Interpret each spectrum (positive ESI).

{"spectrum": 1, "parentMz": 449.3251, "charge": "1+", "peakList": [[85.0646, 11, "C5H9O+"], [109.1009, 7, "C8H13+"], [113.0594, 10, "C6H9O2+"], [143.1063, 7, "C8H15O2+"], [151.0385, 7, "C8H7O3+"], [159.1163, 6, "C12H15+"], [253.1944, 71], [254.1979, 9], [271.2050, 48, "C19H27O+"], [272.2085, 6], [273.0751, 29], [274.0784, 5], [289.2153, 100, "C19H29O2+"], [290.2188, 13], [347.0427, 11], [393.0683, 6], [431.3140, 25, "C27H43O4+"], [449.3240, 32, "precursor"]]}
ID: C27H45O5+; most likely C27H44O5 as [M+H]+. No structure assigned. Eluted at 5.4 min.

{"spectrum": 2, "parentMz": 434.2522, "charge": "1+", "peakList": [[74.0599, 44, "C3H8NO+"], [102.0548, 44, "C4H8NO2+"], [120.0653, 100, "C4H10NO3+"], [135.0438, 35, "C8H7O2+"], [161.1320, 17, "C12H17+"], [197.1322, 19, "C15H17+"], [213.1633, 29, "C16H21+"], [251.1790, 28, "C19H23+"], [253.1946, 21, "C19H25+"], [269.1893, 27, "C19H25O+"], [271.2050, 93, "C19H27O+"], [279.1736, 18], [297.1838, 21, "C20H25O2+"], [375.0966, 24], [398.2314, 33, "C24H32NO4+"], [401.1921, 27], [415.2299, 30], [416.2409, 56, "C24H34NO5+"]]}
ID: C24H36NO6+; most likely C24H35NO6 as [M+H]+. No structure assigned. Eluted at 5.5 min.

{"spectrum": 3, "parentMz": 332.1848, "charge": "1+", "peakList": [[60.0445, 10, "C2H6NO+"], [81.0697, 10, "C6H9+"], [84.0442, 9, "C4H6NO+"], [102.0548, 13, "C4H8NO2+"], [107.0853, 9, "C8H11+"], [147.1165, 9, "C11H15+"], [152.0339, 24, "C7H6NO3+"], [161.1321, 8, "C12H17+"], [163.1477, 50, "C12H19+"], [170.0444, 17, "C7H8NO4+"], [188.0550, 47], [189.1271, 9, "C13H17O+"], [289.0488, 27], [296.2577, 13], [304.1900, 34, "C18H26NO3+"], [305.0800, 14], [314.1748, 13, "C19H24NO3+"], [332.1848, 100, "precursor"]]}
ID: Composition C19H26NO4+; not identified further. Eluted at 5.4 min.

{"spectrum": 4, "parentMz": 427.2829, "charge": "1+", "peakList": [[85.0646, 12, "C5H9O+"], [121.0645, 11, "C8H9O+"], [123.0802, 10, "C8H11O+"], [179.1063, 9, "C11H15O2+"], [229.1582, 18, "C16H21O+"], [267.1738, 24, "C19H23O+"], [273.0752, 18], [284.0547, 13], [285.1841, 14, "C19H25O2+"], [295.2049, 13, "C21H27O+"], [313.2155, 57, "C21H29O2+"], [314.2186, 9], [341.2104, 11, "C22H29O3+"], [347.0423, 8], [391.2620, 31, "C27H35O2+"], [409.2723, 98, "C27H37O3+"], [410.2760, 18], [427.2821, 100, "precursor"]]}
ID: Composition C27H39O4+; not identified further. Eluted at 5.4 min.

{"spectrum": 5, "parentMz": 423.2885, "charge": "1+", "peakList": [[57.0701, 8, "C4H9+"], [81.0697, 18, "C6H9+"], [83.0854, 8, "C6H11+"], [93.0697, 10, "C7H9+"], [95.0853, 18, "C7H11+"], [107.0853, 23, "C8H11+"], [121.1009, 20], [123.1165, 11, "C9H15+"], [135.1166, 10, "C10H15+"], [137.1322, 100, "C10H17+"], [163.1477, 14, "C12H19+"], [173.0957, 36, "C12H13O+"], [179.1427, 12, "C12H19O+"], [181.1583, 30, "C12H21O+"], [213.1269, 8, "C15H17O+"], [241.1218, 8, "C16H17O2+"], [243.1374, 19, "C16H19O2+"], [423.2901, 16, "precursor"]]}
ID: Tentative composition C28H39O3+. Eluted at 5.4 min.

{"spectrum": 6, "parentMz": 353.2675, "charge": "1+", "peakList": [[57.0337, 29, "C3H5O+"], [67.0542, 35, "C5H7+"], [71.0854, 94, "C5H11+"], [81.0697, 63, "C6H9+"], [93.0697, 19, "C7H9+"], [95.0853, 65, "C7H11+"], [99.0803, 100, "C6H11O+"], [107.0853, 20, "C8H11+"], [109.1010, 33, "C8H13+"], [113.0958, 20, "C7H13O+"], [121.1010, 21], [123.1165, 21, "C9H15+"], [135.1166, 20, "C10H15+"], [261.2208, 32, "C18H29O+"], [273.0751, 21], [335.2573, 48, "C21H35O3+"], [336.2545, 19], [353.2682, 76, "precursor"]]}
ID: Composition C21H37O4+; not identified further. Eluted at 5.5 min.

{"spectrum": 7, "parentMz": 411.2134, "charge": "1+", "peakList": [[69.0698, 4, "C5H9+"], [71.0854, 7, "C5H11+"], [81.0697, 4, "C6H9+"], [83.0101, 5, "C2H4NaO2+"], [85.0646, 8, "C5H9O+"], [105.0697, 8, "C8H9+"], [109.1010, 3, "C8H13+"], [113.0594, 5, "C6H9O2+"], [147.1165, 8, "C11H15+"], [159.1164, 4, "C12H15+"], [163.0361, 11, "C7H8NaO3+"], [251.1790, 3, "C19H23+"], [269.1894, 14, "C19H25O+"], [271.1662, 33, "C16H24NaO2+"], [272.1700, 3], [297.2205, 4, "C21H29O+"], [351.1921, 12, "C21H28NaO3+"], [411.2137, 100, "precursor"]]}
ID: C23H32NaO5+; most likely C23H32O5 as [M+Na]+. No structure assigned. Eluted at 5.6 min.

{"spectrum": 8, "parentMz": 438.2239, "charge": "1+", "peakList": [[69.0699, 1], [81.0698, 1], [93.0697, 1], [95.0853, 1], [99.0803, 1], [107.0853, 1], [121.1009, 1], [173.0958, 1], [210.0368, 3, "C7H9NNaO5+"], [277.1061, 3, "C15H17O5+"], [283.1690, 1], [394.1978, 37, "C22H29NNaO4+"], [395.2010, 6], [419.2567, 1], [420.1067, 7], [421.1116, 1], [421.2758, 1], [438.2237, 100, "precursor"]]}
ID: C24H33NNaO5+; most likely C24H33NO5 as [M+Na]+. No structure assigned. Eluted at 5.4 min.

{"spectrum": 9, "parentMz": 388.2104, "charge": "1+", "peakList": [[100.0391, 13, "C4H6NO2+"], [126.0547, 21, "C6H8NO2+"], [138.0546, 20, "C7H8NO2+"], [144.0652, 33, "C6H10NO3+"], [152.0703, 33, "C8H10NO2+"], [154.0495, 12, "C7H8NO3+"], [159.1164, 17, "C12H15+"], [163.1478, 14, "C12H19+"], [173.1321, 52, "C13H17+"], [180.0652, 47, "C9H10NO3+"], [199.1478, 66, "C15H19+"], [245.1528, 12, "C16H21O2+"], [298.1794, 36, "C19H24NO2+"], [324.1949, 35, "C21H26NO2+"], [342.2054, 100, "C21H28NO3+"], [343.2085, 14], [370.2001, 24, "C22H28NO4+"], [388.2121, 54, "precursor"]]}
ID: Composition C22H30NO5+; not identified further. Eluted at 5.4 min.

{"spectrum": 10, "parentMz": 319.1529, "charge": "1+", "peakList": [[60.0445, 4], [79.0541, 2, "C6H7+"], [153.0177, 2, "C7H5O4+"], [171.0285, 2, "C7H7O5+"], [177.0907, 2, "C11H13O2+"], [179.0334, 10, "C9H7O4+"], [197.0440, 9, "C9H9O5+"], [219.0648, 2, "C12H11O4+"], [229.1580, 2, "C16H21O+"], [245.0800, 3, "C14H13O4+"], [246.0880, 14, "C14H14O4+•"], [247.0925, 1], [257.1530, 9, "C17H21O2+"], [264.0978, 1], [283.1324, 2, "C18H19O3+"], [301.1424, 29, "C18H21O4+"], [302.1461, 3], [319.1530, 100, "precursor"]]}
ID: C18H23O5+; most likely C18H22O5 as [M+H]+. No structure assigned. Eluted at 5.6 min.

{"spectrum": 11, "parentMz": 455.2029, "charge": "1+", "peakList": [[142.0472, 6], [161.0569, 6, "C8H10NaO2+"], [205.0468, 10, "C9H10NaO4+"], [210.0369, 12], [223.0572, 59, "C9H12NaO5+"], [224.0605, 3], [255.1350, 27, "C15H20NaO2+"], [256.1386, 2], [273.1451, 2, "C15H22NaO3+"], [287.1976, 4, "C17H28NaO2+"], [311.1974, 4, "C19H28NaO2+"], [393.2025, 39, "C23H30NaO4+"], [394.1983, 6], [412.2082, 8], [420.2132, 6], [437.1926, 7, "C24H30NaO6+"], [438.2246, 17], [455.2031, 100, "precursor"]]}
ID: C24H32NaO7+; most likely C24H32O7 as [M+Na]+. No structure assigned. Eluted at 5.4 min.

{"spectrum": 12, "parentMz": 443.2779, "charge": "1+", "peakList": [[85.0646, 28, "C5H9O+"], [109.0646, 7, "C7H9O+"], [113.0594, 25, "C6H9O2+"], [121.0645, 12, "C8H9O+"], [173.0957, 16, "C12H13O+"], [179.1062, 8, "C11H15O2+"], [217.1581, 17, "C15H21O+"], [265.1581, 37, "C19H21O+"], [283.1687, 9, "C19H23O2+"], [295.2047, 13, "C21H27O+"], [311.1997, 19, "C21H27O2+"], [367.2255, 14, "C24H31O3+"], [389.2462, 15, "C27H33O2+"], [407.2567, 76, "C27H35O3+"], [408.2601, 13], [425.2670, 57, "C27H37O4+"], [426.2702, 10], [443.2778, 100, "precursor"]]}
ID: Composition C27H39O5+; not identified further. Eluted at 5.5 min.

{"spectrum": 13, "parentMz": 345.2050, "charge": "1+", "peakList": [[95.0489, 64, "C6H7O+"], [97.0646, 26, "C6H9O+"], [105.0696, 30, "C8H9+"], [107.0853, 30, "C8H11+"], [119.0852, 25, "C9H11+"], [121.1009, 35], [123.0437, 92, "C7H7O2+"], [141.0543, 67, "C7H9O3+"], [145.1008, 87, "C11H13+"], [147.1164, 100, "C11H15+"], [159.1164, 41, "C12H15+"], [187.1477, 53, "C14H19+"], [203.1426, 24, "C14H19O+"], [287.1634, 51, "C18H23O3+"], [309.1840, 42, "C21H25O2+"], [327.1944, 92, "C21H27O3+"], [328.1978, 40], [345.2047, 77, "precursor"]]}
ID: Composition C21H29O4+; not identified further. Eluted at 5.7 min.

{"spectrum": 14, "parentMz": 365.2310, "charge": "1+", "peakList": [[81.0697, 4, "C6H9+"], [95.0489, 5, "C6H7O+"], [107.0853, 6, "C8H11+"], [109.1010, 5, "C8H13+"], [123.0438, 7, "C7H7O2+"], [137.0594, 11, "C8H9O2+"], [141.0544, 8, "C7H9O3+"], [147.1165, 4, "C11H15+"], [149.1321, 7, "C11H17+"], [151.0750, 10, "C9H11O2+"], [177.0905, 9, "C11H13O2+"], [179.0698, 28, "C10H11O3+"], [197.0804, 100, "C10H13O4+"], [198.0838, 5], [215.0909, 10, "C10H15O5+"], [223.0958, 7, "C12H15O4+"], [329.2099, 5, "C21H29O3+"], [365.2287, 20, "precursor"]]}
ID: Composition C21H33O5+; not identified further. Eluted at 5.5 min.

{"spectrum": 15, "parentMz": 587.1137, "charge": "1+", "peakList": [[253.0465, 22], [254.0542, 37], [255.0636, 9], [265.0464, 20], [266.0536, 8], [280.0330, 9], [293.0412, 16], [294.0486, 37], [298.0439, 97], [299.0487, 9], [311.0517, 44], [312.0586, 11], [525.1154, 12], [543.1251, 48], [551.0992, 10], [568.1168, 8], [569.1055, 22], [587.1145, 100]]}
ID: No confident match or formula. Eluted at 5.7 min.

{"spectrum": 16, "parentMz": 414.2265, "charge": "1+", "peakList": [[56.0496, 11, "C3H6N+"], [68.9971, 13, "C3HO2+"], [84.0442, 30, "C4H6NO+"], [102.0548, 38, "C4H8NO2+"], [119.0853, 12, "C9H11+"], [133.1009, 11, "C10H13+"], [145.1009, 9, "C11H13+"], [152.0339, 73, "C7H6NO3+"], [157.1009, 12, "C12H13+"], [170.0445, 30, "C7H8NO4+"], [171.1164, 47, "C13H15+"], [185.1321, 21, "C14H17+"], [187.1477, 9, "C14H19+"], [188.0550, 80, "C7H10NO5+"], [215.1425, 18, "C15H19O+"], [227.1789, 100, "C17H23+"], [228.1822, 11], [414.2257, 8, "precursor"]]}
ID: Composition C24H32NO5+; not identified further. Eluted at 5.4 min.

{"spectrum": 17, "parentMz": 535.3253, "charge": "1+", "peakList": [[67.0542, 25, "C5H7+"], [85.0646, 61, "C5H9O+"], [95.0489, 29, "C6H7O+"], [113.0594, 77, "C6H9O2+"], [184.0730, 21, "C9H12O4+•"], [253.1945, 53, "C19H25+"], [271.2050, 37, "C19H27O+"], [283.2413, 77, "C21H31+"], [301.2515, 15, "C21H33O+"], [317.0104, 42], [395.2932, 22, "C27H39O2+"], [413.3036, 48, "C27H41O3+"], [431.3143, 22, "C27H43O4+"], [459.2729, 40, "C27H39O6+"], [491.0955, 21], [517.3143, 100, "C30H45O7+"], [518.3177, 17], [535.3257, 58, "precursor"]]}
ID: Composition C30H47O8+; not identified further. Eluted at 5.4 min.

{"spectrum": 18, "parentMz": 413.3041, "charge": "1+", "peakList": [[67.0542, 12, "C5H7+"], [85.0646, 49, "C5H9O+"], [113.0594, 31, "C6H9O2+"], [121.1009, 8], [143.0852, 10, "C11H11+"], [145.1008, 9, "C11H13+"], [147.1165, 8, "C11H15+"], [157.1008, 8, "C12H13+"], [159.1164, 12, "C12H15+"], [253.1944, 100, "C19H25+"], [254.1978, 13], [271.2050, 75, "C19H27O+"], [272.2083, 10], [281.2256, 9, "C21H29+"], [283.2412, 11, "C21H31+"], [377.2828, 9, "C27H37O+"], [395.2933, 21, "C27H39O2+"], [413.3040, 56, "precursor"]]}
ID: Composition C27H41O3+; not identified further. Eluted at 5.7 min.

{"spectrum": 19, "parentMz": 303.1578, "charge": "1+", "peakList": [[69.0698, 12, "C5H9+"], [81.0697, 6, "C6H9+"], [93.0697, 5, "C7H9+"], [95.0853, 5, "C7H11+"], [107.0853, 3, "C8H11+"], [109.1010, 4, "C8H13+"], [113.0594, 18, "C6H9O2+"], [122.0809, 3], [133.1009, 4, "C10H13+"], [135.1165, 4, "C10H15+"], [163.1113, 9, "C11H15O+"], [181.0491, 18, "C9H9O4+"], [221.1183, 5], [225.1269, 3, "C16H17O+"], [230.1240, 4], [248.1037, 24, "C14H16O4+•"], [285.1845, 5], [303.1583, 100, "precursor"]]}
ID: Tentative composition C18H23O4+. Eluted at 5.6 min.

{"spectrum": 20, "parentMz": 441.2260, "charge": "1+", "peakList": [[81.0697, 3], [109.1009, 4, "C8H13+"], [145.0644, 3], [159.0800, 9, "C11H11O+"], [161.0957, 4], [187.0749, 13, "C12H11O2+"], [189.0906, 4], [203.1062, 7, "C13H15O2+"], [205.0854, 9, "C12H13O3+"], [215.0697, 15, "C13H11O3+"], [219.1007, 3], [231.1009, 5, "C14H15O3+"], [233.0802, 11, "C13H13O4+"], [249.1114, 12, "C14H17O4+"], [259.0959, 11, "C15H15O4+"], [277.1062, 100, "C15H17O5+"], [278.1096, 10], [441.2255, 99, "precursor"]]}
ID: Composition C26H33O6+; not identified further. Eluted at 5.6 min.

{"spectrum": 21, "parentMz": 371.2782, "charge": "1+", "peakList": [[57.0337, 48], [67.0542, 47, "C5H7+"], [69.0698, 29, "C5H9+"], [71.0854, 71, "C5H11+"], [81.0697, 91, "C6H9+"], [85.1010, 55, "C6H13+"], [95.0853, 100, "C7H11+"], [99.0802, 71, "C6H11O+"], [109.1010, 44, "C8H13+"], [113.0958, 66, "C7H13O+"], [123.1165, 32, "C9H15+"], [129.0543, 25], [137.1323, 25, "C10H17+"], [155.1062, 26, "C9H15O2+"], [163.0361, 26], [335.2571, 64, "C21H35O3+"], [353.2677, 54], [354.0782, 37]]}
ID: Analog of FA 18:1;O2; mass difference +56.0262, +C3H4O. Ion C21H39O5+, neutral C21H38O5. The link is tentative. Eluted at 5.7 min.

{"spectrum": 22, "parentMz": 228.1954, "charge": "1+", "peakList": [[55.0544, 15, "C4H7+"], [67.0542, 29, "C5H7+"], [69.0698, 22, "C5H9+"], [81.0697, 40, "C6H9+"], [83.0853, 45, "C6H11+"], [93.0697, 11, "C7H9+"], [95.0853, 100, "C7H11+"], [97.1010, 33, "C7H13+"], [109.1009, 76, "C8H13+"], [111.0801, 12, "C7H11O+"], [119.0853, 17, "C9H11+"], [133.1009, 21, "C10H13+"], [147.1165, 12, "C11H15+"], [151.1477, 13, "C11H19+"], [175.1477, 72, "C13H19+"], [193.1583, 40, "C13H21O+"], [211.1687, 14, "C13H23O2+"], [228.1967, 18, "precursor"]]}
ID: Composition C13H26NO2+; not identified further. Eluted at 5.5 min.

{"spectrum": 23, "parentMz": 409.2732, "charge": "1+", "peakList": [[67.0542, 8, "C5H7+"], [85.0646, 37, "C5H9O+"], [95.0853, 7, "C7H11+"], [107.0854, 7, "C8H11+"], [113.0594, 20, "C6H9O2+"], [119.0852, 7, "C9H11+"], [123.0801, 8, "C8H11O+"], [143.0853, 13, "C11H11+"], [157.1007, 6, "C12H13+"], [209.1320, 7, "C16H17+"], [249.1632, 11, "C19H21+"], [267.1738, 59, "C19H23O+"], [268.1771, 9], [295.2050, 12, "C21H27O+"], [297.2205, 19, "C21H29O+"], [313.2156, 9, "C21H29O2+"], [391.2614, 21, "C27H35O2+"], [409.2719, 100, "precursor"]]}
ID: Tentative composition C27H37O3+. Eluted at 5.6 min.

{"spectrum": 24, "parentMz": 372.2161, "charge": "1+", "peakList": [[129.0544, 2], [137.1322, 3], [138.0547, 100, "C7H8NO2+"], [139.0582, 5], [140.0703, 8, "C7H10NO2+"], [147.0648, 3], [182.0809, 27, "C9H12NO3+"], [300.1952, 12, "C19H26NO2+"], [328.1901, 6, "C20H26NO3+"], [344.2211, 18, "C21H30NO3+"], [345.2245, 3], [354.1672, 3], [372.2148, 8, "precursor"]]}
ID: Composition C22H30NO4+; not identified further. Eluted at 5.4 min.

{"spectrum": 25, "parentMz": 416.2418, "charge": "1+", "peakList": [[74.0599, 23, "C3H8NO+"], [102.0548, 29, "C4H8NO2+"], [119.0853, 100, "C9H11+"], [120.0653, 51, "C4H10NO3+"], [120.0886, 18], [135.0438, 32, "C8H7O2+"], [148.0753, 17, "C9H10NO+"], [188.0550, 24, "C7H10NO5+"], [197.1322, 15, "C15H17+"], [213.1633, 25, "C16H21+"], [229.1946, 14, "C17H25+"], [251.1789, 23, "C19H23+"], [253.1946, 15, "C19H25+"], [269.1893, 17, "C19H25O+"], [271.2051, 66, "C19H27O+"], [297.1841, 15, "C20H25O2+"], [398.2312, 26, "C24H32NO4+"], [416.2420, 29, "precursor"]]}
ID: Composition C24H34NO5+; not identified further. Eluted at 5.5 min.

{"spectrum": 26, "parentMz": 311.2210, "charge": "1+", "peakList": [[67.0542, 52, "C5H7+"], [69.0698, 56, "C5H9+"], [71.0854, 45, "C5H11+"], [81.0697, 100, "C6H9+"], [93.0697, 71, "C7H9+"], [95.0853, 93, "C7H11+"], [99.0803, 48, "C6H11O+"], [105.0697, 47, "C8H9+"], [107.0853, 64, "C8H11+"], [109.1010, 52, "C8H13+"], [119.0852, 57, "C9H11+"], [121.1009, 64], [133.1009, 59, "C10H13+"], [135.1165, 64, "C10H15+"], [145.1008, 50, "C11H13+"], [159.1164, 67, "C12H15+"], [275.2007, 100, "C18H27O2+"], [293.2111, 96, "C18H29O3+"]]}
ID: Composition C18H31O4+; not identified further. Eluted at 5.5 min.

{"spectrum": 27, "parentMz": 447.3090, "charge": "1+", "peakList": [[85.0646, 35, "C5H9O+"], [113.0594, 31, "C6H9O2+"], [159.1164, 10, "C12H15+"], [251.1788, 25], [267.1739, 12], [269.1894, 100, "C19H25O+"], [270.1928, 13], [287.1997, 51, "C19H27O2+"], [336.0030, 10], [371.2569, 16, "C24H35O3+"], [392.0653, 45], [393.2772, 17, "C27H37O2+"], [410.2760, 37], [411.2871, 59, "C27H39O3+"], [428.2862, 16], [429.2982, 74, "C27H41O4+"], [430.3017, 12], [447.3085, 60, "precursor"]]}
ID: Composition C27H43O5+; not identified further. Likely class: Steroids and steroid derivatives. Eluted at 5.6 min.

{"spectrum": 28, "parentMz": 335.2574, "charge": "1+", "peakList": [[57.0336, 24, "C3H5O+"], [67.0542, 38, "C5H7+"], [69.0698, 11, "C5H9+"], [81.0697, 73, "C6H9+"], [93.0696, 17, "C7H9+"], [95.0853, 81, "C7H11+"], [107.0853, 17, "C8H11+"], [109.1009, 45, "C8H13+"], [121.1009, 15], [123.1164, 36, "C9H15+"], [135.1168, 15, "C10H15+"], [137.1323, 24, "C10H17+"], [149.1321, 12, "C11H17+"], [151.1478, 11, "C11H19+"], [155.1063, 18, "C9H15O2+"], [192.0266, 14], [257.0803, 68], [335.2576, 100, "precursor"]]}
ID: Composition C21H35O3+; not identified further. Eluted at 5.7 min.

{"spectrum": 29, "parentMz": 363.2157, "charge": "1+", "peakList": [[81.0697, 25, "C6H9+"], [95.0490, 22, "C6H7O+"], [95.0853, 25, "C7H11+"], [107.0853, 23, "C8H11+"], [123.0438, 80, "C7H7O2+"], [141.0543, 26, "C7H9O3+"], [201.0906, 22, "C13H13O2+"], [205.1583, 29, "C14H21O+"], [211.1112, 16], [219.1010, 16, "C13H15O3+"], [221.1163, 16, "C13H17O3+"], [223.1687, 57, "C14H23O2+"], [281.1893, 16, "C20H25O+"], [299.1997, 21, "C20H27O2+"], [309.1840, 36, "C21H25O2+"], [327.1945, 54, "C21H27O3+"], [345.2051, 86, "C21H29O4+"], [363.2157, 100, "precursor"]]}
ID: C21H31O5+; most likely C21H30O5 as [M+H]+. No structure assigned. Eluted at 5.4 min.
Candidates for C21H30O5 [M+H]+, with the chance of each: Tricycloalternarene K, CC(CCCC(C)C1=CCC2(C)OC3=C(CC12)C(=O)CCC3O)C(=O)O: 8%; CC(CCCC(C)C1=CCC2(C)OC3=C(CC12)C(=O)C(O)CC3)C(=O)O: 4%; CC(C=O)=CCCC(C)C1=CCC(C)(O)C1CC1=C(O)CCC(O)C1=O: 3%; something else: 85%

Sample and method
Sample origin: Alternaria
Mass spectrometer: Q Exactive
Study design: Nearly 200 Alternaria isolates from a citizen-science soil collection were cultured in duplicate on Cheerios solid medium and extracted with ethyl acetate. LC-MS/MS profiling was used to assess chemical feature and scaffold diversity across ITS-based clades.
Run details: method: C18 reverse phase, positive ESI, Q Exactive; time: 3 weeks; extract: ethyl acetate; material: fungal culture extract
Study: Chemical and Genetic Fungal Diversity
Repository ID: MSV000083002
